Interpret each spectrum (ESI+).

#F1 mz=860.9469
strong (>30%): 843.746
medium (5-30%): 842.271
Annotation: Not annotated. RT = 74.7 min

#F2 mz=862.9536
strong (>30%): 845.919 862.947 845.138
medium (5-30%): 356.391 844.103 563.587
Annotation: Not annotated. RT = 74.8 min

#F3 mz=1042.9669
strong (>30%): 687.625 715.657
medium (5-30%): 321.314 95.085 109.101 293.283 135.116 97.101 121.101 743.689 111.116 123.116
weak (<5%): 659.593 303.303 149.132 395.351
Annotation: Ion C67H128NO6+, likely [M+NH4]+ of C67H124O6; structure open. Class: Glycerolipids. (p = 0.99). RT = 74.9 min.
Peaks:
m/z 95.085 C7H11+
m/z 97.101 C7H13+
m/z 109.101 C8H13+
m/z 111.116 C8H15+
m/z 121.101 C9H13+
m/z 123.116 C9H15+
m/z 135.116 C10H15+
m/z 149.132 C11H17+
m/z 293.283 C20H37O+
m/z 303.303 C22H39+
m/z 321.314 C22H41O+
m/z 395.351 C25H47O3+
m/z 659.593 C43H79O4+
m/z 687.625 C45H83O4+
m/z 715.657 C47H87O4+
m/z 743.689 C49H91O4+

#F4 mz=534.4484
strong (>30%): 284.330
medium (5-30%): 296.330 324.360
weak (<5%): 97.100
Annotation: Tentative composition C33H60NO4+. (p = 0.68). RT = 75.0 min.
Peaks:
m/z 97.100 C7H13+
m/z 284.330 C19H42N+
m/z 296.330 C20H42N+
m/z 324.360 C22H46N+

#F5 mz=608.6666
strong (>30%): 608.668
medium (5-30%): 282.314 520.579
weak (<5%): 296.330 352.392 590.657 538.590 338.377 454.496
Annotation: Ion formula C41H86NO+; adduct and structure open. (p = 0.98). RT = 75.4 min.
Peaks:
m/z 282.314 C19H40N+
m/z 296.330 C20H42N+
m/z 338.377 C23H48N+
m/z 352.392 C24H50N+
m/z 454.496 C30H64NO+
m/z 520.579 C36H74N+ (C5H12O lost)
m/z 538.590 C36H76NO+ (C5H10 lost)
m/z 590.657 C41H84N+ (H2O lost)
m/z 608.668 precursor

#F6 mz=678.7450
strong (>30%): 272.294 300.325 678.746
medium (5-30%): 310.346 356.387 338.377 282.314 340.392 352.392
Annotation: Level 4: C46H96NO+. RT = 75.6 min.
Peaks:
m/z 272.294 C17H38NO+
m/z 282.314 C19H40N+
m/z 300.325 C19H42NO+
m/z 310.346 C21H44N+
m/z 338.377 C23H48N+
m/z 340.392 C23H50N+
m/z 352.392 C24H50N+
m/z 356.387 C23H50NO+
m/z 678.746 precursor

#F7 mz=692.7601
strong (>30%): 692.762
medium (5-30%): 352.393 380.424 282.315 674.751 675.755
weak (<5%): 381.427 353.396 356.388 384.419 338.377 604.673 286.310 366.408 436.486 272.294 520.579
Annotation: C47H98NO+ fits the precursor and fragments; [M+H]+ of C47H97NO. Structure not assigned. RT = 75.8 min.
Peaks:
m/z 272.294 C17H38NO+
m/z 282.315 C19H40N+
m/z 286.310 C18H40NO+
m/z 338.377 C23H48N+
m/z 352.393 C24H50N+
m/z 356.388 C23H50NO+
m/z 366.408 C25H52N+
m/z 380.424 C26H54N+
m/z 384.419 C25H54NO+
m/z 436.486 C30H62N+
m/z 520.579 C36H74N+
m/z 604.673 C42H86N+ (C5H12O lost)
m/z 674.751 C47H96N+ (H2O lost)
m/z 692.762 precursor

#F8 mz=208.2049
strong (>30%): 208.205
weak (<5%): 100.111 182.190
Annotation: Ion formula C14H26N+; adduct and structure open. (p = 0.98). RT = 79.6 min.
Peaks:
m/z 100.111 C6H14N+
m/z 182.190 C12H24N+ (C2H2 lost)
m/z 208.205 precursor

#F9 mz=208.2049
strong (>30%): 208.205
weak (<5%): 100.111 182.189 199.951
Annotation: Ion formula C14H26N+; adduct and structure open. (p = 0.98). RT = 80.7 min.
Peaks:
m/z 100.111 C6H14N+
m/z 182.189 C12H24N+ (C2H2 lost)
m/z 208.205 precursor

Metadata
Source: Homo sapiens
Instrument: LTQ Orbitrap Velos
Extract: MPLEx chloroform phase (lipids)
Time: 36 h
Method: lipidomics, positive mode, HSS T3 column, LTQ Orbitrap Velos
Treatment: icMERS-CoV infection
Material: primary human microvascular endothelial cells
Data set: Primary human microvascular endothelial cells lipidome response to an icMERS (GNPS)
Tags: omics, lipidomics, MERS-CoV
Accession: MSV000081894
